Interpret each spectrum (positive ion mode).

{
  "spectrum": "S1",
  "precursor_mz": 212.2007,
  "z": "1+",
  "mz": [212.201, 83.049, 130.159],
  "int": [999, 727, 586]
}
C13H26NO+; most likely C13H25NO as [M+H]+. No structure assigned. RT = 11.2 min.
Ranked candidates for C13H25NO [M+H]+: CCCCCCCCNC(=O)C=C(C)C (in silico) (0.14) | N,N-dibutyl-3-methylbut-2-enamide, CCCCN(CCCC)C(=O)C=C(C)C (0.07) | something else (0.79)
Annotated peaks: 212.201: precursor | 130.159: C8H20N+ (loss of C5H6O) | 83.049: C5H7O+

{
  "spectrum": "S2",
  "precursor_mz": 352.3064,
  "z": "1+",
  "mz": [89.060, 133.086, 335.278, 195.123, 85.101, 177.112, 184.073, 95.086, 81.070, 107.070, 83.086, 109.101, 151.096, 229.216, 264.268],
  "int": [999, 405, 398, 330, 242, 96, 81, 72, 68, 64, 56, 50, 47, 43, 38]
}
C18H42NO5+; most likely C18H38O5 as [M+NH4]+. No structure assigned. RT = 11.7 min.
Ranked candidates for C18H38O5 [M+NH4]+: 2-[2-[2-(2-decoxyethoxy)ethoxy]ethoxy]ethanol, CCCCCCCCCCOCCOCCOCCOCCO (0.37) | 2-[2-[2-[2-(8-methylnonoxy)ethoxy]ethoxy]ethoxy]ethanol, CC(C)CCCCCCCOCCOCCOCCOCCO (0.05) | something else (0.58)
Annotated peaks: 335.278: C18H39O5+ (loss of NH3) | 195.123: C8H19O5+ | 151.096: C6H15O4+ | 109.101: C8H13+ | 107.070: C4H11O3+ | 95.086: C7H11+ | 85.101: C6H13+ | 83.086: C6H11+ | 81.070: C6H9+

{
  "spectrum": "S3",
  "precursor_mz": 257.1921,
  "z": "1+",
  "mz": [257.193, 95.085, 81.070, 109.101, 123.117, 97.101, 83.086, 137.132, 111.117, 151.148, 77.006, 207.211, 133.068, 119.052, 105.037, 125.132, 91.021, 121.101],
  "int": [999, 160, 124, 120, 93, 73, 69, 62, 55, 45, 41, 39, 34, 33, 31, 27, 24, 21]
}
C15H29OS+; most likely C15H28OS as [M+H]+. No structure assigned. RT = 11.8 min.
Annotated peaks: 257.193: precursor | 207.211: C15H27+ (loss of H2OS) | 151.148: C11H19+ | 137.132: C10H17+ | 133.068: C6H13OS+ | 125.132: C9H17+ | 123.117: C9H15+ | 121.101: C9H13+ | 119.052: C5H11OS+ | 111.117: C8H15+ | 109.101: C8H13+ | 105.037: C4H9OS+ | 97.101: C7H13+ | 95.085: C7H11+ | 91.021: C3H7OS+ | 83.086: C6H11+ | 81.070: C6H9+ | 77.006: C2H5OS+

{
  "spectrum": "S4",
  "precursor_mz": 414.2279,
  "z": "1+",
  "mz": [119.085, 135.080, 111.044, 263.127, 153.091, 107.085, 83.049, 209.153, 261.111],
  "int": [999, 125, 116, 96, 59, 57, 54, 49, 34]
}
Ion formula C24H32NO5+; adduct and structure open. RT = 11.5 min.
Annotated peaks: 263.127: C15H19O4+ | 209.153: C13H21O2+ | 153.091: C9H13O2+ | 135.080: C9H11O+ | 119.085: C9H11+ | 111.044: C6H7O2+ | 107.085: C8H11+ | 83.049: C5H7O+

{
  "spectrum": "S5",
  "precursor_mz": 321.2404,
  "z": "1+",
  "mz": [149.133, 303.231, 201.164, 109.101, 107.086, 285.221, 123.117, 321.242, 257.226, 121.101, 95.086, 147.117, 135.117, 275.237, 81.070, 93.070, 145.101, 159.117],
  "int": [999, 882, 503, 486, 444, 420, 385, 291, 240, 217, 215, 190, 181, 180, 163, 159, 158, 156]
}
Ion formula C20H33O3+; adduct and structure open. Class: Prenol lipids. RT = 11.4 min.
Annotated peaks: 321.242: precursor | 303.231: C20H31O2+ (loss of H2O) | 285.221: C20H29O+ (loss of 2 H2O) | 275.237: C19H31O+ (loss of CH2O2) | 257.226: C19H29+ (loss of CH2O2 + H2O) | 201.164: C15H21+ | 159.117: C12H15+ | 149.133: C11H17+ | 147.117: C11H15+ | 145.101: C11H13+ | 135.117: C10H15+ | 123.117: C9H15+ | 121.101: C9H13+ | 109.101: C8H13+ | 107.086: C8H11+ | 95.086: C7H11+ | 93.070: C7H9+ | 81.070: C6H9+

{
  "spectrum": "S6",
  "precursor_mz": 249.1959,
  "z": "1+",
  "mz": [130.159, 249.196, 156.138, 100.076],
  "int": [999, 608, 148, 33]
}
C15H25N2O+; most likely C15H24N2O as [M+H]+. No structure assigned. Class: Benzene and substituted derivatives. RT = 11.2 min.
Ranked candidates for C15H24N2O [M+H]+: 1,1-dibutyl-3-phenylurea, CCCCN(CCCC)C(=O)Nc1ccccc1 (0.46) | CC(C)CN(CC(C)C)C(=O)Nc1ccccc1 (0.11) | something else (0.43)
Annotated peaks: 249.196: precursor | 156.138: C9H18NO+ (loss of C6H7N) | 130.159: C8H20N+

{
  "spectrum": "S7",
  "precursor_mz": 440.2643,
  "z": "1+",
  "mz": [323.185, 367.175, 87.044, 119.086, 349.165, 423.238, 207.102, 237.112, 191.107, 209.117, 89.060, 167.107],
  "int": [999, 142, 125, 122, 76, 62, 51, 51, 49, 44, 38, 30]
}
Tentative composition C23H38NO7+. RT = 11.5 min.
Ranked candidates for C23H34O7 [M+NH4]+: C=C1C(=O)OC2CC(C)C(OC(C)C)CC(=O)C(C)(O)CC(OC(=O)C(C)=CC)C12 (0.14) | something else (0.86)
Annotated peaks: 423.238: C23H35O7+ (loss of NH3) | 367.175: C19H27O7+ (loss of C4H11N) | 323.185: C18H27O5+ | 237.112: C13H17O4+ | 209.117: C12H17O3+ | 207.102: C12H15O3+ | 191.107: C12H15O2+ | 119.086: C9H11+ | 87.044: C4H7O2+

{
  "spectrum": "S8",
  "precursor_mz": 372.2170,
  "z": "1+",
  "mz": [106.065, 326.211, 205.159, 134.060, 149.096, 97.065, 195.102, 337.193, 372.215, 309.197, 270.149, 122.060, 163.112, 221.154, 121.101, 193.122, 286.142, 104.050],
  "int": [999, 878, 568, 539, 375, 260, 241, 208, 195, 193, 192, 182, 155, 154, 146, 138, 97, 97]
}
Ion formula C22H30NO4+; adduct and structure open. RT = 11.4 min.
Annotated peaks: 372.215: precursor | 326.211: C21H28NO2+ (loss of CH2O2) | 286.142: C17H20NO3+ (loss of C5H10O) | 270.149: C17H20NO2+ | 221.154: C14H21O2+ | 205.159: C14H21O+ | 195.102: C11H15O3+ | 193.122: C12H17O2+ | 163.112: C11H15O+ | 149.096: C10H13O+ | 134.060: C8H8NO+ | 122.060: C7H8NO+ | 121.101: C9H13+ | 106.065: C7H8N+ | 104.050: C7H6N+ | 97.065: C6H9O+

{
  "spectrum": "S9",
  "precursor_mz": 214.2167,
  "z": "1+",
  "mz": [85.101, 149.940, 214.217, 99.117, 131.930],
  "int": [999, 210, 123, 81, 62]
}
Ion formula C13H28NO+; adduct and structure open. RT = 11.6 min.
Annotated peaks: 214.217: precursor | 99.117: C7H15+ | 85.101: C6H13+

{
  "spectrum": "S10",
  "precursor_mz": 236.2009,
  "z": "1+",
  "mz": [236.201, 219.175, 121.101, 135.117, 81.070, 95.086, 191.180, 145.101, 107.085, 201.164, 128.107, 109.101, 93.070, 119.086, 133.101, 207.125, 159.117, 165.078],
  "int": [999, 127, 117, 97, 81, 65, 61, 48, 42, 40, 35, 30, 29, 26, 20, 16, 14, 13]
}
Ion formula C15H26NO+; adduct and structure open. RT = 11.8 min.
Annotated peaks: 236.201: precursor | 219.175: C15H23O+ (loss of NH3) | 201.164: C15H21+ (loss of H2O + NH3) | 191.180: C14H23+ (loss of CH3NO) | 159.117: C12H15+ (loss of C3H11NO) | 135.117: C10H15+ | 133.101: C10H13+ | 128.107: C7H14NO+ | 121.101: C9H13+ | 119.086: C9H11+ | 109.101: C8H13+ | 107.085: C8H11+ | 95.086: C7H11+ | 93.070: C7H9+ | 81.070: C6H9+

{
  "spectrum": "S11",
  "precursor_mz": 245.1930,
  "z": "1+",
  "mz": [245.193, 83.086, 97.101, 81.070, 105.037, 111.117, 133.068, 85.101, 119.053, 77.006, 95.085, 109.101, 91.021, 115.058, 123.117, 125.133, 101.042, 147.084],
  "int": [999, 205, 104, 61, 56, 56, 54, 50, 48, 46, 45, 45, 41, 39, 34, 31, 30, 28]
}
C14H29OS+; most likely C14H28OS as [M+H]+. No structure assigned. RT = 11.6 min.
Annotated peaks: 245.193: precursor | 147.084: C7H15OS+ (loss of C7H14) | 133.068: C6H13OS+ | 125.133: C9H17+ | 123.117: C9H15+ | 119.053: C5H11OS+ | 115.058: C6H11S+ | 111.117: C8H15+ | 109.101: C8H13+ | 105.037: C4H9OS+ | 101.042: C5H9S+ | 97.101: C7H13+ | 95.085: C7H11+ | 91.021: C3H7OS+ | 85.101: C6H13+ | 83.086: C6H11+ | 81.070: C6H9+ | 77.006: C2H5OS+

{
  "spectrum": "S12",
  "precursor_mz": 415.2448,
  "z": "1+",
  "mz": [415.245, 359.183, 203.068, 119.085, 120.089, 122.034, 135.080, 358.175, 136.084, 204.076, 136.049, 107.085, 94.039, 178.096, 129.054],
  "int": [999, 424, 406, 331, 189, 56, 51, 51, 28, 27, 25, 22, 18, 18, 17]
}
Ion formula C23H36NaO5+; adduct and structure open. This ion alone may not settle the call. RT = 11.6 min.
Annotated peaks: 415.245: precursor | 359.183: C19H28NaO5+ (loss of C4H8) | 358.175: C19H27NaO5+• | 203.068: C10H12NaO3+ | 135.080: C9H11O+ | 119.085: C9H11+ | 107.085: C8H11+

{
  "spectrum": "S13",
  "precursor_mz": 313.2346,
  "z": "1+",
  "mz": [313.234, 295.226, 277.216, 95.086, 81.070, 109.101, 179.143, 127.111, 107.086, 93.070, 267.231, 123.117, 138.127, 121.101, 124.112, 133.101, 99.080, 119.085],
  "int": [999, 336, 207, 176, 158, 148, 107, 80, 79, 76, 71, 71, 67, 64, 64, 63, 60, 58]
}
C16H34NaO4+; most likely C16H34O4 as [M+Na]+. No structure assigned. Class: Organooxygen compounds. This ion alone may not settle the call. RT = 11.3 min.
Annotated peaks: 313.234: precursor | 295.226: C16H32NaO3+ (loss of H2O) | 133.101: C10H13+ | 127.111: C8H15O+ | 123.117: C9H15+ | 121.101: C9H13+ | 119.085: C9H11+ | 109.101: C8H13+ | 107.086: C8H11+ | 99.080: C6H11O+ | 95.086: C7H11+ | 93.070: C7H9+ | 81.070: C6H9+

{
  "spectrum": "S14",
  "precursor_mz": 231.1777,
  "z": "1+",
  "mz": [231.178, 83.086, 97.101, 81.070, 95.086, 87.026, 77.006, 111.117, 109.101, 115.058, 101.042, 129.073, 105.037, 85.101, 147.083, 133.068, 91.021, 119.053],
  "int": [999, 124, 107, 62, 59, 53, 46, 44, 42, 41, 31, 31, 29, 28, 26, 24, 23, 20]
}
C13H27OS+; most likely C13H26OS as [M+H]+. No structure assigned. RT = 11.4 min.
Annotated peaks: 231.178: precursor | 147.083: C7H15OS+ (loss of C6H12) | 133.068: C6H13OS+ (loss of C7H14) | 129.073: C7H13S+ | 119.053: C5H11OS+ | 115.058: C6H11S+ | 111.117: C8H15+ | 109.101: C8H13+ | 105.037: C4H9OS+ | 101.042: C5H9S+ | 97.101: C7H13+ | 95.086: C7H11+ | 91.021: C3H7OS+ | 87.026: C4H7S+ | 85.101: C6H13+ | 83.086: C6H11+ | 81.070: C6H9+ | 77.006: C2H5OS+

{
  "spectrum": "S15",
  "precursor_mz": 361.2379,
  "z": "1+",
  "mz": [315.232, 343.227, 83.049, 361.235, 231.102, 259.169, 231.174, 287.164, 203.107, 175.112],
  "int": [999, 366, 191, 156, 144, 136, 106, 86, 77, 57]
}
Ion formula C22H33O4+; adduct and structure open. RT = 11.6 min.
Annotated peaks: 361.235: precursor | 343.227: C22H31O3+ (loss of H2O) | 315.232: C21H31O2+ (loss of CH2O2) | 287.164: C18H23O3+ (loss of C4H10O) | 259.169: C17H23O2+ | 231.174: C16H23O+ | 231.102: C14H15O3+ | 203.107: C13H15O2+ | 175.112: C12H15O+ | 83.049: C5H7O+

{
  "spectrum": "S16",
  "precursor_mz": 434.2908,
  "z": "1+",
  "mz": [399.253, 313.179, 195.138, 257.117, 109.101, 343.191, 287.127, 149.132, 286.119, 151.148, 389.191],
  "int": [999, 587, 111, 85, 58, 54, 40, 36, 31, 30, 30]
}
C25H40NO5+; most likely C25H36O5 as [M+NH4]+. No structure assigned. RT = 11.2 min.
Annotated peaks: 399.253: C25H35O4+ (loss of H2O + NH3) | 195.138: C12H19O2+ | 109.101: C8H13+

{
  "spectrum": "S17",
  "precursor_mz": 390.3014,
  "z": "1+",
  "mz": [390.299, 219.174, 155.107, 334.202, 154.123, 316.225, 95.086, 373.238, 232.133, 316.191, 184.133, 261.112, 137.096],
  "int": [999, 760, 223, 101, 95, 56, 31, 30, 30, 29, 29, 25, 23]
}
C24H40NO3+; most likely C24H39NO3 as [M+H]+. No structure assigned. RT = 11.8 min.
Annotated peaks: 390.299: precursor | 316.225: C20H30NO2+ (loss of C4H10O) | 219.174: C15H23O+ | 155.107: C9H15O2+ | 154.123: C9H16NO+ | 95.086: C7H11+

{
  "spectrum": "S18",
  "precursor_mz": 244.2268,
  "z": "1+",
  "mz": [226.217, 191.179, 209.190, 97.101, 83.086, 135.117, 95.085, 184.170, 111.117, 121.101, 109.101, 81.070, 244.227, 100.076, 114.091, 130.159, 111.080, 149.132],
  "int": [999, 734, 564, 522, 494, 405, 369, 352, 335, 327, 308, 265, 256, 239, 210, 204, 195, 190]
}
Ion formula C14H30NO2+; adduct and structure open. RT = 11.3 min.
Annotated peaks: 244.227: precursor | 226.217: C14H28NO+ (loss of H2O) | 209.190: C14H25O+ (loss of H2O + NH3) | 191.179: C14H23+ (loss of 2 H2O + NH3) | 184.170: C11H22NO+ (loss of C3H8O) | 149.132: C11H17+ (loss of C3H13NO2) | 130.159: C8H20N+ | 121.101: C9H13+ | 114.091: C6H12NO+ | 111.117: C8H15+ | 111.080: C7H11O+ | 109.101: C8H13+ | 100.076: C5H10NO+ | 97.101: C7H13+ | 95.085: C7H11+ | 83.086: C6H11+ | 81.070: C6H9+

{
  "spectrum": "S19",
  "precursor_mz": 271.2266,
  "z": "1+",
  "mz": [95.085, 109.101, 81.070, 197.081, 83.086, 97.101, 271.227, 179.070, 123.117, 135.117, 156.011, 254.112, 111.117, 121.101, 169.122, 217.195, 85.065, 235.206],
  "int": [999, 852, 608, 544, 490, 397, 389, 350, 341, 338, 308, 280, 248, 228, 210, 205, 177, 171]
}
Ion formula C16H31O3+; adduct and structure open. RT = 11.7 min.
Annotated peaks: 271.227: precursor | 235.206: C16H27O+ (loss of 2 H2O) | 217.195: C16H25+ (loss of 3 H2O) | 169.122: C10H17O2+ | 135.117: C10H15+ | 123.117: C9H15+ | 121.101: C9H13+ | 111.117: C8H15+ | 109.101: C8H13+ | 97.101: C7H13+ | 95.085: C7H11+ | 85.065: C5H9O+ | 83.086: C6H11+ | 81.070: C6H9+

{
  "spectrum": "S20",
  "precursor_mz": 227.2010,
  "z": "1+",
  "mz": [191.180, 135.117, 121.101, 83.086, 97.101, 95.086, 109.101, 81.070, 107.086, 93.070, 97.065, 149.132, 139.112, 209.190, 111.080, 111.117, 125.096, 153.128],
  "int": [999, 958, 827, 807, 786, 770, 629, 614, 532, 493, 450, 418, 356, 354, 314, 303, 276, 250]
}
C14H27O2+; most likely C14H26O2 as [M+H]+. No structure assigned. RT = 11.5 min.
Ranked candidates: delta-Tetradecalactone, CCCCCCCCCC1CCCC(=O)O1 as [M+H]+ (0.25) | gamma-Tetradecalactone, CCCCCCCCCCC1CCC(=O)O1 as [M+H]+ (0.07) | hydroxytetradecanoate, CCCCCCCCCCCC(O)CC(=O)O as [M+H-H2O]+ (0.06) | something else (0.62)
Annotated peaks: 209.190: C14H25O+ (loss of H2O) | 191.180: C14H23+ (loss of 2 H2O) | 153.128: C10H17O+ (loss of C4H10O) | 149.132: C11H17+ (loss of C3H10O2) | 139.112: C9H15O+ (loss of C5H12O) | 125.096: C8H13O+ | 121.101: C9H13+ | 111.117: C8H15+ | 111.080: C7H11O+ | 109.101: C8H13+ | 107.086: C8H11+ | 97.101: C7H13+ | 97.065: C6H9O+ | 95.086: C7H11+ | 93.070: C7H9+ | 83.086: C6H11+ | 81.070: C6H9+

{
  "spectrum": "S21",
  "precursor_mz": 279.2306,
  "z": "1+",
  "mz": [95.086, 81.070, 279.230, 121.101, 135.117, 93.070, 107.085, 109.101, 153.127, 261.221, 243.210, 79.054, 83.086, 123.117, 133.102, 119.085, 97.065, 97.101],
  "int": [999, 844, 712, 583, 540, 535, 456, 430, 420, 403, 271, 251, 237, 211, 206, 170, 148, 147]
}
[M+H]+ of C18H30O2. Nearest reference: FA 18:3; the fit is partial. RT = 11.8 min.
Annotated peaks: 279.230: precursor | 261.221: C18H29O+ (loss of H2O) | 243.210: C18H27+ (loss of 2 H2O) | 135.117: C10H15+ | 133.102: C10H13+ | 123.117: C9H15+ | 121.101: C9H13+ | 119.085: C9H11+ | 109.101: C8H13+ | 107.085: C8H11+ | 97.101: C7H13+ | 97.065: C6H9O+ | 95.086: C7H11+ | 93.070: C7H9+ | 83.086: C6H11+ | 81.070: C6H9+ | 79.054: C6H7+

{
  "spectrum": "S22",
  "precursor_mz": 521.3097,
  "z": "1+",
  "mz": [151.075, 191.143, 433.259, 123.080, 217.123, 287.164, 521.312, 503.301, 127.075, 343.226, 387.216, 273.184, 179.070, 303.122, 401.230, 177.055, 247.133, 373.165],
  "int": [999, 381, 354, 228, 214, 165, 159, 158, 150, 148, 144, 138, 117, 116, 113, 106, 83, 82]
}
Tentative composition C29H45O8+. RT = 11.6 min.
Annotated peaks: 521.312: precursor | 503.301: C29H43O7+ (loss of H2O) | 433.259: C25H37O6+ (loss of C4H8O2) | 401.230: C24H33O5+ | 387.216: C23H31O5+ | 343.226: C22H31O3+ | 303.122: C17H19O5+ | 287.164: C18H23O3+ | 273.184: C18H25O2+ | 247.133: C15H19O3+ | 217.123: C14H17O2+ | 191.143: C13H19O+ | 179.070: C10H11O3+ | 177.055: C10H9O3+ | 151.075: C9H11O2+ | 127.075: C7H11O2+ | 123.080: C8H11O+

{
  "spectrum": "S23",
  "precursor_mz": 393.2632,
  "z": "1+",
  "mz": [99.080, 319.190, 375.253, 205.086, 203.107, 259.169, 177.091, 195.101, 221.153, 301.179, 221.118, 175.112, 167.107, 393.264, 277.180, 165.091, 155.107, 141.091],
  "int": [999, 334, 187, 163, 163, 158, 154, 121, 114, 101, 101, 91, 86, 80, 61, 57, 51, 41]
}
Ion formula C23H37O5+; adduct and structure open. RT = 11.6 min.
Annotated peaks: 393.264: precursor | 375.253: C23H35O4+ (loss of H2O) | 319.190: C19H27O4+ (loss of C4H10O) | 277.180: C17H25O3+ | 259.169: C17H23O2+ | 221.153: C14H21O2+ | 221.118: C13H17O3+ | 205.086: C12H13O3+ | 203.107: C13H15O2+ | 195.101: C11H15O3+ | 177.091: C11H13O2+ | 175.112: C12H15O+ | 167.107: C10H15O2+ | 165.091: C10H13O2+ | 155.107: C9H15O2+ | 141.091: C8H13O2+ | 99.080: C6H11O+

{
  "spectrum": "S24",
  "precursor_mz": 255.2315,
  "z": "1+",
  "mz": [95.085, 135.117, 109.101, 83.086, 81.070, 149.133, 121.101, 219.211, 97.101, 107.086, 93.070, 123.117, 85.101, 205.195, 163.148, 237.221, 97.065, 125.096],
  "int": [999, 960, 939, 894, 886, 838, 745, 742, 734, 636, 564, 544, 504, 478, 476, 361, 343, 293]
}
Ion formula C16H31O2+; adduct and structure open. RT = 11.6 min.
Annotated peaks: 237.221: C16H29O+ (loss of H2O) | 219.211: C16H27+ (loss of 2 H2O) | 205.195: C15H25+ (loss of CH6O2) | 135.117: C10H15+ | 125.096: C8H13O+ | 123.117: C9H15+ | 121.101: C9H13+ | 109.101: C8H13+ | 107.086: C8H11+ | 97.101: C7H13+ | 97.065: C6H9O+ | 95.085: C7H11+ | 93.070: C7H9+ | 85.101: C6H13+ | 83.086: C6H11+ | 81.070: C6H9+

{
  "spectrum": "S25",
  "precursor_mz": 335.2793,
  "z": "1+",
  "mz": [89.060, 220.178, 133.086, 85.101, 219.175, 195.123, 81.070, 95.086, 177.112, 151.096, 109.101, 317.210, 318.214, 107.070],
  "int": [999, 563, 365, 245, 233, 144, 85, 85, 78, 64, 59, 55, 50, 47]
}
C18H39O5+; most likely C18H38O5 as [M+H]+. No structure assigned. Class: Organooxygen compounds. RT = 11.7 min.
Ranked candidates for C18H38O5 [M+H]+: 2-[2-[2-(2-decoxyethoxy)ethoxy]ethoxy]ethanol, CCCCCCCCCCOCCOCCOCCOCCO (0.30) | 2-[2-[2-[2-(3-methylnonoxy)ethoxy]ethoxy]ethoxy]ethanol, CCCCCCC(C)CCOCCOCCOCCOCCO (0.07) | 2-[2-[2-[2-(8-methylnonoxy)ethoxy]ethoxy]ethoxy]ethanol, CC(C)CCCCCCCOCCOCCOCCOCCO (0.06) | 2-[2-[2-[2-(7-methylnonoxy)ethoxy]ethoxy]ethoxy]ethanol, CCC(C)CCCCCCOCCOCCOCCOCCO (0.03) | something else (0.54)
Annotated peaks: 219.175: C15H23O+ | 195.123: C8H19O5+ | 151.096: C6H15O4+ | 109.101: C8H13+ | 107.070: C4H11O3+ | 95.086: C7H11+ | 85.101: C6H13+ | 81.070: C6H9+

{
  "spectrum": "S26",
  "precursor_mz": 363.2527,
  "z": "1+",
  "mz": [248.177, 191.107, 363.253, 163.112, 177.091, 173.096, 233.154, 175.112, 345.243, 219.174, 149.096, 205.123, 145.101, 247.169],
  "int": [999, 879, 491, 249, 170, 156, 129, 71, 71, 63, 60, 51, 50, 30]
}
Ion formula C22H35O4+; adduct and structure open. RT = 11.5 min.
Annotated peaks: 363.253: precursor | 345.243: C22H33O3+ (loss of H2O) | 248.177: C16H24O2+• | 233.154: C15H21O2+ | 219.174: C15H23O+ | 205.123: C13H17O2+ | 191.107: C12H15O2+ | 177.091: C11H13O2+ | 175.112: C12H15O+ | 173.096: C12H13O+ | 163.112: C11H15O+ | 149.096: C10H13O+ | 145.101: C11H13+

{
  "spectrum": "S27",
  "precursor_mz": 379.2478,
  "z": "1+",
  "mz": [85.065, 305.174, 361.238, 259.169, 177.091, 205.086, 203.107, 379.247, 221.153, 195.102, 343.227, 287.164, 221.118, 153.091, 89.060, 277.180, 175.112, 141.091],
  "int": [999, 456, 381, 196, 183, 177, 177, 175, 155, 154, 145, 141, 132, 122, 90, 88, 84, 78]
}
Ion formula C22H35O5+; adduct and structure open. RT = 11.2 min.
Annotated peaks: 379.247: precursor | 361.238: C22H33O4+ (loss of H2O) | 343.227: C22H31O3+ (loss of 2 H2O) | 305.174: C18H25O4+ (loss of C4H10O) | 277.180: C17H25O3+ | 259.169: C17H23O2+ | 221.153: C14H21O2+ | 221.118: C13H17O3+ | 205.086: C12H13O3+ | 203.107: C13H15O2+ | 195.102: C11H15O3+ | 177.091: C11H13O2+ | 175.112: C12H15O+ | 153.091: C9H13O2+ | 141.091: C8H13O2+ | 85.065: C5H9O+

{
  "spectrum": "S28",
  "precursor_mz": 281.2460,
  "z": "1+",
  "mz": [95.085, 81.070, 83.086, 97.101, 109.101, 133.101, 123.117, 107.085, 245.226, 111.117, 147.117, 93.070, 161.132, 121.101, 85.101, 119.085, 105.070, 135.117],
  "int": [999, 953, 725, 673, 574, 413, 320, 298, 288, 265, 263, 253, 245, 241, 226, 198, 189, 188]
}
Ion formula C18H33O2+; adduct and structure open. RT = 11.3 min.
Annotated peaks: 245.226: C18H29+ (loss of 2 H2O) | 147.117: C11H15+ | 135.117: C10H15+ | 133.101: C10H13+ | 123.117: C9H15+ | 121.101: C9H13+ | 119.085: C9H11+ | 111.117: C8H15+ | 109.101: C8H13+ | 107.085: C8H11+ | 105.070: C8H9+ | 97.101: C7H13+ | 95.085: C7H11+ | 93.070: C7H9+ | 85.101: C6H13+ | 83.086: C6H11+ | 81.070: C6H9+

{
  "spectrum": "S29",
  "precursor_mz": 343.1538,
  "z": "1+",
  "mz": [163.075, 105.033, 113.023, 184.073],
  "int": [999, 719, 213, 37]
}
Ion formula C20H23O5+; adduct and structure open. Class: Benzene and substituted derivatives. RT = 11.7 min.
Annotated peaks: 163.075: C10H11O2+ | 113.023: C5H5O3+ | 105.033: C7H5O+
